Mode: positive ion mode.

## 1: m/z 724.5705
144.1015/6.55 = C7H14NO2+
236.1496/14.81 = C10H22NO5+
458.3829/8.10 = C26H52NO5+
472.3613/9.71 = C26H50NO6+
486.3404/3.50 = C26H48NO7+
704.5463/5.87
706.5605/66.02 = C42H76NO7+ loss of H2O
722.5573/38.79
724.5699/100.00 = C42H78NO8+ (precursor)
Assignment: The ion is best explained as C42H78NO8+. tR 1212 s.

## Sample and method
Species: Dichothrix
Acquired on: impact II
Preparation in this study: Organic extracts (MeOH; BuOH and EtOAc fractions of Dichothrix) analyzed by LC-MS/MS on a Bruker impact II.
Extract: butanol
Dataset: Sea Urchin Feeding studies
Tags: cyanobacteria, algae, sea urchin, molassamide, dictyol B
